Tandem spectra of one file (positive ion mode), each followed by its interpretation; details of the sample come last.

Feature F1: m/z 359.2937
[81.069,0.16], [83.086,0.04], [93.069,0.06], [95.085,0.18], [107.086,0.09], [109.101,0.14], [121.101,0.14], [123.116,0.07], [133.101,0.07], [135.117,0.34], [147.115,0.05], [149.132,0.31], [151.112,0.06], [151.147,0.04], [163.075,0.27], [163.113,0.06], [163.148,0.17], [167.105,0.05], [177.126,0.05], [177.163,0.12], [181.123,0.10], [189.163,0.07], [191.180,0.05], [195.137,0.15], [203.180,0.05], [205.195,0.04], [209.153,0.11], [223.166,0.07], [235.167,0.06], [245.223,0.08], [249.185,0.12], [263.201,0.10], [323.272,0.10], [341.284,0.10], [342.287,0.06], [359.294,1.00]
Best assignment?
The ion is C24H39O2+. Class: Steroids and steroid derivatives. Observed at 6.1 min.
Peak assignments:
- 81.069 = C6H9+
- 83.086 = C6H11+
- 93.069 = C7H9+
- 95.085 = C7H11+
- 107.086 = C8H11+
- 109.101 = C8H13+
- 121.101 = C9H13+
- 123.116 = C9H15+
- 133.101 = C10H13+
- 135.117 = C10H15+
- 149.132 = C11H17+
- 151.112 = C10H15O+
- 151.147 = C11H19+
- 163.075 = C10H11O2+
- 163.148 = C12H19+
- 177.126 = C12H17O+
- 177.163 = C13H21+
- 189.163 = C14H21+
- 195.137 = C12H19O2+
- 209.153 = C13H21O2+
- 235.167 = C15H23O2+
- 249.185 = C16H25O2+
- 263.201 = C17H27O2+ (C7H12 lost)
- 323.272 = C24H35+ (2 H2O lost)
- 341.284 = C24H37O+ (H2O lost)
- 359.294 = precursor

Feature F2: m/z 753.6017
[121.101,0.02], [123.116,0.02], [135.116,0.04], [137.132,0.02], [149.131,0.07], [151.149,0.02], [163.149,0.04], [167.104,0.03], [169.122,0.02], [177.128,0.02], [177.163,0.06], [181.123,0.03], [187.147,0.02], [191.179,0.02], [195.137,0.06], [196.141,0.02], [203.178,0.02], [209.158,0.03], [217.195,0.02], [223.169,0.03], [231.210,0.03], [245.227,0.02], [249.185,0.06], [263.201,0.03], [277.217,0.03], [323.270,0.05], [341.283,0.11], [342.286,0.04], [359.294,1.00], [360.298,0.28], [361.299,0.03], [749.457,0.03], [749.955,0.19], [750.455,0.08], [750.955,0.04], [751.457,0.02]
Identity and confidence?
The ion is C48H81O6+. Class: Steroids and steroid derivatives. Observed at 6.2 min.
Peak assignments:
- 135.116 = C10H15+
- 149.131 = C11H17+
- 177.163 = C13H21+
- 195.137 = C12H19O2+
- 249.185 = C16H25O2+
- 341.283 = C24H37O+
- 359.294 = C24H39O2+

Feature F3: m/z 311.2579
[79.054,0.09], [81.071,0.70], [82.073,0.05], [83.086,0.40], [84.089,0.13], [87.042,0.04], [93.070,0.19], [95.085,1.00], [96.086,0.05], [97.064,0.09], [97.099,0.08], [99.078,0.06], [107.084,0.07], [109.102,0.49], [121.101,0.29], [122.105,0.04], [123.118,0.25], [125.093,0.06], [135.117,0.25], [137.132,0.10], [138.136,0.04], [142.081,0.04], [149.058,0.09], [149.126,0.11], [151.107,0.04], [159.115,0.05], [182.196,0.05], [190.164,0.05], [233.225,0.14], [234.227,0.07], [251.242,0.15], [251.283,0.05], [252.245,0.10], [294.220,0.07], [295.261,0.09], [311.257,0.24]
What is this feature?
The ion is C19H35O3+. Class: Fatty Acyls. Observed at 6.2 min.
Peak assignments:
- 79.054 = C6H7+
- 81.071 = C6H9+
- 83.086 = C6H11+
- 93.070 = C7H9+
- 95.085 = C7H11+
- 97.064 = C6H9O+
- 121.101 = C9H13+
- 135.117 = C10H15+
- 137.132 = C10H17+
- 159.115 = C12H15+
- 233.225 = C17H29+ (C2H6O3 lost)
- 311.257 = precursor

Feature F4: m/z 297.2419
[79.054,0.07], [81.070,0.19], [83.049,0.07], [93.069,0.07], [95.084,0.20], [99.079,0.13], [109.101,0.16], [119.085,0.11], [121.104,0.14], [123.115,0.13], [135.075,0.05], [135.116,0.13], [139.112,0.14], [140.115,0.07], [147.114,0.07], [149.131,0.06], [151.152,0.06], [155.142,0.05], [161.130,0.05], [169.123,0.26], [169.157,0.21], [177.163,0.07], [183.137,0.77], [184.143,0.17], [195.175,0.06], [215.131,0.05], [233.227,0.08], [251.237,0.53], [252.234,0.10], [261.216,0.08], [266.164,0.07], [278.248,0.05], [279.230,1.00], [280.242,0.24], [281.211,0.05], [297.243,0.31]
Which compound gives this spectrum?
The ion is C18H33O3+. Observed at 6.3 min.
Peak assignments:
- 79.054 = C6H7+
- 81.070 = C6H9+
- 83.049 = C5H7O+
- 93.069 = C7H9+
- 95.084 = C7H11+
- 99.079 = C6H11O+
- 109.101 = C8H13+
- 119.085 = C9H11+
- 135.116 = C10H15+
- 139.112 = C9H15O+
- 149.131 = C11H17+
- 155.142 = C10H19O+
- 169.157 = C11H21O+
- 177.163 = C13H21+
- 183.137 = C11H19O2+
- 251.237 = C17H31O+ (CH2O2 lost)
- 279.230 = C18H31O2+ (H2O lost)
- 281.211 = C17H29O3+ (CH4 lost)
- 297.243 = precursor

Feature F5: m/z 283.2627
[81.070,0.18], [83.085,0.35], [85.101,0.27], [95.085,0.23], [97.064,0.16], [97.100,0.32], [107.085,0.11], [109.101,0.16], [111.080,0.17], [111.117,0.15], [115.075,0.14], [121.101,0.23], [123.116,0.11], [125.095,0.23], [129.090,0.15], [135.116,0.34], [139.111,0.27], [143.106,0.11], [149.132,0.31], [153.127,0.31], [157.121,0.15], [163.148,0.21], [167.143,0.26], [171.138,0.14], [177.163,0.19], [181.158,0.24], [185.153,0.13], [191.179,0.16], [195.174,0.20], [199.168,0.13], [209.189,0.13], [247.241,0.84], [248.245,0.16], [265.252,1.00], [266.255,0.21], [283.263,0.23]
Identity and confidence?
The ion is C18H35O2+. Observed at 6.4 min.
Peak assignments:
- 81.070 = C6H9+
- 83.085 = C6H11+
- 85.101 = C6H13+
- 95.085 = C7H11+
- 97.064 = C6H9O+
- 97.100 = C7H13+
- 107.085 = C8H11+
- 109.101 = C8H13+
- 111.080 = C7H11O+
- 111.117 = C8H15+
- 115.075 = C6H11O2+
- 121.101 = C9H13+
- 123.116 = C9H15+
- 125.095 = C8H13O+
- 129.090 = C7H13O2+
- 135.116 = C10H15+
- 139.111 = C9H15O+
- 143.106 = C8H15O2+
- 149.132 = C11H17+
- 153.127 = C10H17O+
- 157.121 = C9H17O2+
- 167.143 = C11H19O+
- 171.138 = C10H19O2+
- 181.158 = C12H21O+
- 185.153 = C11H21O2+ (C7H14 lost)
- 195.174 = C13H23O+ (C5H12O lost)
- 199.168 = C12H23O2+ (C6H12 lost)
- 209.189 = C14H25O+ (C4H10O lost)
- 247.241 = C18H31+ (2 H2O lost)
- 265.252 = C18H33O+ (H2O lost)
- 283.263 = precursor

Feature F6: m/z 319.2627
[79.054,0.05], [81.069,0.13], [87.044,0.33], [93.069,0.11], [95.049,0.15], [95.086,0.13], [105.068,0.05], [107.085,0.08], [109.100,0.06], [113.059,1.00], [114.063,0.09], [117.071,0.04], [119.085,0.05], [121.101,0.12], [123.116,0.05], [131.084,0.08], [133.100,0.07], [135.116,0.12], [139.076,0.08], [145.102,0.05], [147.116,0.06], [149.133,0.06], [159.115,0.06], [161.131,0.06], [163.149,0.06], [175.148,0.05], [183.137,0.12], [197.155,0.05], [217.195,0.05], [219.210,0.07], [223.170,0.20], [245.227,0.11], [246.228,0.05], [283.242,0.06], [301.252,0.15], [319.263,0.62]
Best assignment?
The ion is C21H35O2+. Observed at 6.5 min.
Peak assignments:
- 79.054 = C6H7+
- 81.069 = C6H9+
- 87.044 = C4H7O2+
- 93.069 = C7H9+
- 95.049 = C6H7O+
- 95.086 = C7H11+
- 107.085 = C8H11+
- 109.100 = C8H13+
- 113.059 = C6H9O2+
- 119.085 = C9H11+
- 121.101 = C9H13+
- 123.116 = C9H15+
- 131.084 = C10H11+
- 133.100 = C10H13+
- 135.116 = C10H15+
- 139.076 = C8H11O2+
- 147.116 = C11H15+
- 159.115 = C12H15+
- 161.131 = C12H17+
- 175.148 = C13H19+
- 183.137 = C11H19O2+
- 217.195 = C16H25+
- 219.210 = C16H27+
- 223.170 = C14H23O2+ (C7H12 lost)
- 283.242 = C21H31+ (2 H2O lost)
- 301.252 = C21H33O+ (H2O lost)
- 319.263 = precursor

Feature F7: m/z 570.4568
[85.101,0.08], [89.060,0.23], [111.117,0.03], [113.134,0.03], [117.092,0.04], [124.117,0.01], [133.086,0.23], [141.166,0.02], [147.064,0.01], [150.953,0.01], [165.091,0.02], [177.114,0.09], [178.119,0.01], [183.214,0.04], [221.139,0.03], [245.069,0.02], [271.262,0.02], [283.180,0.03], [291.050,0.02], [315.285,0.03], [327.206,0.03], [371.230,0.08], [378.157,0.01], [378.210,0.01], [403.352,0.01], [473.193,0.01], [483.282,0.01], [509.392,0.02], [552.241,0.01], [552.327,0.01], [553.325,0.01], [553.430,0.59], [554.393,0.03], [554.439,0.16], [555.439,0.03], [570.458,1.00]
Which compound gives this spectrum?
C29H64NO9+; most likely C29H60O9 as [M+NH4]+. No structure assigned. Class: Organooxygen compounds. Observed at 6.5 min.
Possible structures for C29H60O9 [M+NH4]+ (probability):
- 33% CCCCCCCCCCCCCOCCOCCOCCOCCOCCOCCOCCOCCO
- 7% CC(C)CCCCCCCCCCOCCOCCOCCOCCOCCOCCOCCOCCO
- 60% none of these
Peak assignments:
- 85.101 = C6H13+
- 89.060 = C4H9O2+
- 111.117 = C8H15+
- 133.086 = C6H13O3+
- 177.114 = C11H15NO+•
- 221.139 = C10H21O5+
- 553.430 = C29H61O9+ (NH3 lost)
- 570.458 = precursor

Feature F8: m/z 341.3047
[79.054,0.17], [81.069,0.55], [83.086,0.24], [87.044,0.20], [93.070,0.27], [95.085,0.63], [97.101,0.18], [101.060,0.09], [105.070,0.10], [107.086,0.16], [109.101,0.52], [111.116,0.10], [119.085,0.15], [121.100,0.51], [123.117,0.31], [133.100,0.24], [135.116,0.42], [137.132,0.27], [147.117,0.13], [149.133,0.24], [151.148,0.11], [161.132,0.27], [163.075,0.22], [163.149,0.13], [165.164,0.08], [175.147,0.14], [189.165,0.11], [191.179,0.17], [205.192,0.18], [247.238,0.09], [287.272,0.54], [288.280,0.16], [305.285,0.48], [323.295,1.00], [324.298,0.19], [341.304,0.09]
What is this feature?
C21H41O3+; most likely C21H40O3 as [M+H]+. No structure assigned. Observed at 6.6 min.
Possible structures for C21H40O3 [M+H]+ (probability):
- 27% henicosa-12,15-diene-1,2,4-triol, CCCCCC=CCC=CCCCCCCCC(O)CC(O)CO
- 5% henicosa-12,15-diene-1,2,3-triol, CCCCCC=CCC=CCCCCCCCCC(O)C(O)CO
- 68% none of these
Peak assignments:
- 79.054 = C6H7+
- 81.069 = C6H9+
- 83.086 = C6H11+
- 87.044 = C4H7O2+
- 93.070 = C7H9+
- 95.085 = C7H11+
- 97.101 = C7H13+
- 101.060 = C5H9O2+
- 105.070 = C8H9+
- 107.086 = C8H11+
- 109.101 = C8H13+
- 111.116 = C8H15+
- 119.085 = C9H11+
- 121.100 = C9H13+
- 123.117 = C9H15+
- 133.100 = C10H13+
- 135.116 = C10H15+
- 137.132 = C10H17+
- 147.117 = C11H15+
- 149.133 = C11H17+
- 151.148 = C11H19+
- 161.132 = C12H17+
- 175.147 = C13H19+
- 287.272 = C21H35+ (3 H2O lost)
- 288.280 = C21H36+•
- 323.295 = C21H39O2+ (H2O lost)
- 341.304 = precursor

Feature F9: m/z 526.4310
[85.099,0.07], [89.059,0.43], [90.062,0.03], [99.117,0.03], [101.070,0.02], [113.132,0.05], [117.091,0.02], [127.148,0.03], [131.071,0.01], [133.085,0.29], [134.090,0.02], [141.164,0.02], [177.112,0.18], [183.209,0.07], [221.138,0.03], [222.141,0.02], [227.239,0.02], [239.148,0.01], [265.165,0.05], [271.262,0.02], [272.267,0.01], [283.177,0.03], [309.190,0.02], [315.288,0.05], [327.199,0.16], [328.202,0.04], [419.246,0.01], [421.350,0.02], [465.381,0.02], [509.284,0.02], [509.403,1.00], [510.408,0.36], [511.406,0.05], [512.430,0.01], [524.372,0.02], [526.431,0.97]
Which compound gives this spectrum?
C27H60NO8+; most likely C27H56O8 as [M+NH4]+. No structure assigned. Class: Organooxygen compounds. Observed at 6.7 min.
Possible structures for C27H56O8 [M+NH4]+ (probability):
- 23% CCCCCCCCCCCCCOCCOCCOCCOCCOCCOCCOCCO
- 16% CC(C)CCCCCCCCCCOCCOCCOCCOCCOCCOCCOCCO
- 61% none of these
Peak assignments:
- 113.132 = C8H17+
- 265.165 = C12H25O6+
- 327.199 = C14H31O8+
- 509.403 = C27H57O8+ (NH3 lost)
- 526.431 = precursor

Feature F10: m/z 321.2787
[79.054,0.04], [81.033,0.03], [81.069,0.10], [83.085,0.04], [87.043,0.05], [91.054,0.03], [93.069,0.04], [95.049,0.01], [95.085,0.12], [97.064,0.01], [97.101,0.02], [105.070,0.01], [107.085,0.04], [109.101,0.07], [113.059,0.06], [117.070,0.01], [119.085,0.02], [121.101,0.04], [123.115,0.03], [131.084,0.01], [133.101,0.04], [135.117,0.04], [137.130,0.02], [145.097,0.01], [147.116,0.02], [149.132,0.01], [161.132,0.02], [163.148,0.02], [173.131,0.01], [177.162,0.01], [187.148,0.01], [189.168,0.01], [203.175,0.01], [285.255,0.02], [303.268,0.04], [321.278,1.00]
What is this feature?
The ion is C21H37O2+. Observed at 6.7 min.
Peak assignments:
- 79.054 = C6H7+
- 81.033 = C5H5O+
- 81.069 = C6H9+
- 83.085 = C6H11+
- 87.043 = C4H7O2+
- 91.054 = C7H7+
- 93.069 = C7H9+
- 95.049 = C6H7O+
- 95.085 = C7H11+
- 97.064 = C6H9O+
- 97.101 = C7H13+
- 105.070 = C8H9+
- 107.085 = C8H11+
- 109.101 = C8H13+
- 113.059 = C6H9O2+
- 117.070 = C9H9+
- 119.085 = C9H11+
- 121.101 = C9H13+
- 131.084 = C10H11+
- 133.101 = C10H13+
- 135.117 = C10H15+
- 147.116 = C11H15+
- 149.132 = C11H17+
- 161.132 = C12H17+
- 163.148 = C12H19+
- 173.131 = C13H17+
- 303.268 = C21H35O+ (H2O lost)
- 321.278 = precursor

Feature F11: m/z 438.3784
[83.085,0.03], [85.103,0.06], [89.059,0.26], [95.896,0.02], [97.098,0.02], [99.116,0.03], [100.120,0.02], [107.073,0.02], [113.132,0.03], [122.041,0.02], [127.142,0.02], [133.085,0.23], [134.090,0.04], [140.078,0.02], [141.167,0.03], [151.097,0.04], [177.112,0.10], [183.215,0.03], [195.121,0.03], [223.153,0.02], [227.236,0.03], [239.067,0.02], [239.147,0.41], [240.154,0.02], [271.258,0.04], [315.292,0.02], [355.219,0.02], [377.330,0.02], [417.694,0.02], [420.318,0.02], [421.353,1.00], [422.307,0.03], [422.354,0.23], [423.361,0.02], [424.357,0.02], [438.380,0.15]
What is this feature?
C23H52NO6+; most likely C23H48O6 as [M+NH4]+. No structure assigned. Class: Organooxygen compounds. Observed at 6.8 min.
Possible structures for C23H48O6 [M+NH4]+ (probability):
- 37% 2-[2-[2-[2-(2-tridecoxyethoxy)ethoxy]ethoxy]ethoxy]ethanol, CCCCCCCCCCCCCOCCOCCOCCOCCOCCO
- 3% CCCCCCCCCCC(C)COCCOCCOCCOCCOCCO (in silico)
- 60% none of these
Peak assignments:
- 239.147 = C10H23O6+
- 421.353 = C23H49O6+ (NH3 lost)
- 438.380 = precursor

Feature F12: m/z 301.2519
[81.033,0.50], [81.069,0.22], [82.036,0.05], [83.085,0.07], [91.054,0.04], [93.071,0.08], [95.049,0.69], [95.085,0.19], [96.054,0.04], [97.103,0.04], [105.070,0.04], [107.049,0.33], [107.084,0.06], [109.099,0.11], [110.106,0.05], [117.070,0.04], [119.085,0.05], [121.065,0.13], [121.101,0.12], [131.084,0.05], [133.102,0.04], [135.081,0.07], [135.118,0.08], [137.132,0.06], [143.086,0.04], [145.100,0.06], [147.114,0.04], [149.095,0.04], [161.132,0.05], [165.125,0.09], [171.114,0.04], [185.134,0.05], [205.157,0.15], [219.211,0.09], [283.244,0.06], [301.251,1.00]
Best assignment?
The ion is C21H33O+. Observed at 7.0 min.
Peak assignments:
- 81.033 = C5H5O+
- 81.069 = C6H9+
- 83.085 = C6H11+
- 91.054 = C7H7+
- 95.049 = C6H7O+
- 95.085 = C7H11+
- 105.070 = C8H9+
- 107.049 = C7H7O+
- 107.084 = C8H11+
- 117.070 = C9H9+
- 119.085 = C9H11+
- 121.065 = C8H9O+
- 121.101 = C9H13+
- 135.081 = C9H11O+
- 137.132 = C10H17+
- 143.086 = C11H11+
- 145.100 = C11H13+
- 149.095 = C10H13O+
- 161.132 = C12H17+
- 219.211 = C16H27+ (C5H6O lost)
- 301.251 = precursor

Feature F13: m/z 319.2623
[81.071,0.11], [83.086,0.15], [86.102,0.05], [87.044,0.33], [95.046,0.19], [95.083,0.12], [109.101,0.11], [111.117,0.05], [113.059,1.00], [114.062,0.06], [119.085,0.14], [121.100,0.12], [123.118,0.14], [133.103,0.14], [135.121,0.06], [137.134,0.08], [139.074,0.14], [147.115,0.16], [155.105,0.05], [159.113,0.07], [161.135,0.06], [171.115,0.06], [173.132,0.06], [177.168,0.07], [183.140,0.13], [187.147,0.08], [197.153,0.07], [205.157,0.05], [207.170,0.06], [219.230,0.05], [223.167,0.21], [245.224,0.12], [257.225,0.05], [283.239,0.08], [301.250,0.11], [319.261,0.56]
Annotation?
The ion is C21H35O2+. Observed at 7.1 min.
Peak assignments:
- 83.086 = C6H11+
- 87.044 = C4H7O2+
- 109.101 = C8H13+
- 111.117 = C8H15+
- 113.059 = C6H9O2+
- 119.085 = C9H11+
- 121.100 = C9H13+
- 139.074 = C8H11O2+
- 147.115 = C11H15+
- 173.132 = C13H17+
- 187.147 = C14H19+
- 197.153 = C12H21O2+
- 205.157 = C14H21O+
- 223.167 = C14H23O2+ (C7H12 lost)
- 245.224 = C18H29+ (C3H6O2 lost)
- 257.225 = C19H29+ (C2H6O2 lost)
- 319.261 = precursor

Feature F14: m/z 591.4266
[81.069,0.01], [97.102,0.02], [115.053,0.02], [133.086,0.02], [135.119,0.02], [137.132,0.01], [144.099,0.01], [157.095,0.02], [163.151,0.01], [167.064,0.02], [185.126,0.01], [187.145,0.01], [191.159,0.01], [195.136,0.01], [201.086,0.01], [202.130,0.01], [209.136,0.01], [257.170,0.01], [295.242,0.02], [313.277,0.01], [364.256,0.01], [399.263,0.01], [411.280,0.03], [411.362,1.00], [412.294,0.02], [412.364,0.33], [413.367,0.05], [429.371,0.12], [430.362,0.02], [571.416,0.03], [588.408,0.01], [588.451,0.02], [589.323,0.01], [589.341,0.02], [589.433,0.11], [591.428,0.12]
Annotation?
C35H59O7+; most likely C35H58O7 as [M+H]+. No structure assigned. Observed at 7.1 min.
Possible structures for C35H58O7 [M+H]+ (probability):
- 47% CCC(CCC(C)C1CCC2C3C(=O)C=C4CC(OC5OC(CO)C(O)C(O)C5O)CCC4(C)C3CCC12C)C(C)C
- 53% none of these
Peak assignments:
- 411.362 = C29H47O+
- 429.371 = C29H49O2+
- 591.428 = precursor

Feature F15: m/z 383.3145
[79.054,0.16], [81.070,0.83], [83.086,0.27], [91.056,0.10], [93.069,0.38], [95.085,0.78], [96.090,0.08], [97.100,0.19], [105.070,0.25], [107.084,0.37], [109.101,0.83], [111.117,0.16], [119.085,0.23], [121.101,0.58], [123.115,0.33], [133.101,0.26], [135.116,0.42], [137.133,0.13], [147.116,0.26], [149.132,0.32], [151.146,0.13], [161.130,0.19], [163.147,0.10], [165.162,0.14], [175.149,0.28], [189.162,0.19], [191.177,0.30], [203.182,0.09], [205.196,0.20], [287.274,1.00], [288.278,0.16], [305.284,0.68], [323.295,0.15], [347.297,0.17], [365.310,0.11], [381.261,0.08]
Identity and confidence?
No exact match. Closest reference: Avocadene 2-acetate, C=CCCCCCCCCCCCC(O)CC(CO)OC(C)=O ([M+H]+ 329.2686), shifted by +54.0470 (+C4H6). Ion C23H43O4+, neutral C23H42O4. The formula is firmer than the structure. Observed at 7.2 min.
Peak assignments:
- 79.054 = C6H7+
- 81.070 = C6H9+
- 83.086 = C6H11+
- 93.069 = C7H9+
- 95.085 = C7H11+
- 97.100 = C7H13+
- 105.070 = C8H9+
- 107.084 = C8H11+
- 109.101 = C8H13+
- 111.117 = C8H15+
- 121.101 = C9H13+
- 133.101 = C10H13+
- 135.116 = C10H15+
- 137.133 = C10H17+
- 147.116 = C11H15+
- 149.132 = C11H17+
- 163.147 = C12H19+
- 189.162 = C14H21+
- 287.274 = C21H35+ (C2H8O4 lost)
- 305.284 = C21H37O+ (C2H6O3 lost)
- 323.295 = C21H39O2+ (C2H4O2 lost)

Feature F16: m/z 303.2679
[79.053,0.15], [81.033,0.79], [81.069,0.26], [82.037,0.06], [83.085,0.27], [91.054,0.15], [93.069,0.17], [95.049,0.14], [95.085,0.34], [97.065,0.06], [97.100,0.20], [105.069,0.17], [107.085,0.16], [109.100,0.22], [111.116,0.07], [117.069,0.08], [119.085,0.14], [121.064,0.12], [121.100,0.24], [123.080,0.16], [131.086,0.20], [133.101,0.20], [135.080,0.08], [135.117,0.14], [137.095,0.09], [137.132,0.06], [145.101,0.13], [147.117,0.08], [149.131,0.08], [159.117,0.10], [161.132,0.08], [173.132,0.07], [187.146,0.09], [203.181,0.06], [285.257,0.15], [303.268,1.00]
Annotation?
The ion is C21H35O+. Observed at 7.2 min.
Peak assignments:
- 79.053 = C6H7+
- 81.033 = C5H5O+
- 81.069 = C6H9+
- 83.085 = C6H11+
- 91.054 = C7H7+
- 93.069 = C7H9+
- 95.049 = C6H7O+
- 95.085 = C7H11+
- 97.065 = C6H9O+
- 97.100 = C7H13+
- 105.069 = C8H9+
- 107.085 = C8H11+
- 109.100 = C8H13+
- 111.116 = C8H15+
- 117.069 = C9H9+
- 119.085 = C9H11+
- 121.064 = C8H9O+
- 121.100 = C9H13+
- 123.080 = C8H11O+
- 131.086 = C10H11+
- 133.101 = C10H13+
- 135.080 = C9H11O+
- 135.117 = C10H15+
- 137.095 = C9H13O+
- 137.132 = C10H17+
- 145.101 = C11H13+
- 149.131 = C11H17+
- 159.117 = C12H15+
- 161.132 = C12H17+
- 173.132 = C13H17+
- 187.146 = C14H19+
- 285.257 = C21H33+ (H2O lost)
- 303.268 = precursor

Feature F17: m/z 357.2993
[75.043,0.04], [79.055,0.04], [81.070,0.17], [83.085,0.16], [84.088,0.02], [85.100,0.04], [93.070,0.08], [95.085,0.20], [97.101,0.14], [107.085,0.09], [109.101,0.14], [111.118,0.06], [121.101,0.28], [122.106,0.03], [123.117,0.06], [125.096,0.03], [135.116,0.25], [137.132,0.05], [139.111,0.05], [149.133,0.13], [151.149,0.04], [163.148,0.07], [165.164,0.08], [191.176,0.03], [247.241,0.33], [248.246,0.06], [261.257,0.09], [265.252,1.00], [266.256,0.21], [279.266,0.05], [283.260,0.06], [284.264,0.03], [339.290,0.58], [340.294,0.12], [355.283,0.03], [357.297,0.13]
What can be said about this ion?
MG 18:1, C21H40O4, [M+H]+ (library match). Compound class: monoacylglycerol. Observed at 7.3 min.
Peak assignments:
- 75.043 = C3H7O2+
- 81.070 = C6H9+
- 83.085 = C6H11+
- 85.100 = C6H13+
- 93.070 = C7H9+
- 95.085 = C7H11+
- 97.101 = C7H13+
- 107.085 = C8H11+
- 109.101 = C8H13+
- 121.101 = C9H13+
- 123.117 = C9H15+
- 125.096 = C8H13O+
- 135.116 = C10H15+
- 137.132 = C10H17+
- 139.111 = C9H15O+
- 149.133 = C11H17+
- 163.148 = C12H19+
- 165.164 = C12H21+
- 247.241 = C18H31+
- 265.252 = C18H33O+ (C3H8O3 lost)
- 339.290 = C21H39O3+ (H2O lost)
- 357.297 = precursor

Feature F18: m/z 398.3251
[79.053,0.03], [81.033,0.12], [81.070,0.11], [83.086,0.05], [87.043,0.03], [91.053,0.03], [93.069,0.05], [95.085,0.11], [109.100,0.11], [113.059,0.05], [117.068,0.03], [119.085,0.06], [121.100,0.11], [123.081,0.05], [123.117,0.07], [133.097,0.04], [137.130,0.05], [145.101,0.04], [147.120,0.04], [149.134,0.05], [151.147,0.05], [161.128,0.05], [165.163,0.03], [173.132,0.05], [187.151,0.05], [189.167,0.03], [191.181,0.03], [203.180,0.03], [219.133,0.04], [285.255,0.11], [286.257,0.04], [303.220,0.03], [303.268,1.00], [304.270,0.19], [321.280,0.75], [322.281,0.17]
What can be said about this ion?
C23H44NO4+; most likely C23H40O4 as [M+NH4]+. No structure assigned. Observed at 7.3 min.
Peak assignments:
- 81.033 = C5H5O+
- 81.070 = C6H9+
- 83.086 = C6H11+
- 93.069 = C7H9+
- 95.085 = C7H11+
- 109.100 = C8H13+
- 113.059 = C6H9O2+
- 119.085 = C9H11+
- 121.100 = C9H13+
- 123.081 = C8H11O+
- 123.117 = C9H15+
- 151.147 = C11H19+
- 173.132 = C13H17+
- 303.268 = C21H35O+ (C2H9NO3 lost)

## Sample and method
Source: Homo sapiens
MS platform: maXis
Preparation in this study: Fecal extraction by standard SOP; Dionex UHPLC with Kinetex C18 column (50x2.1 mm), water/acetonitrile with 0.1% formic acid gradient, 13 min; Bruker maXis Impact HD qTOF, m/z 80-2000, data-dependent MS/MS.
Material: feces
Title: Danone fermentation study
Tags: fecal, fermentation, fermented foods
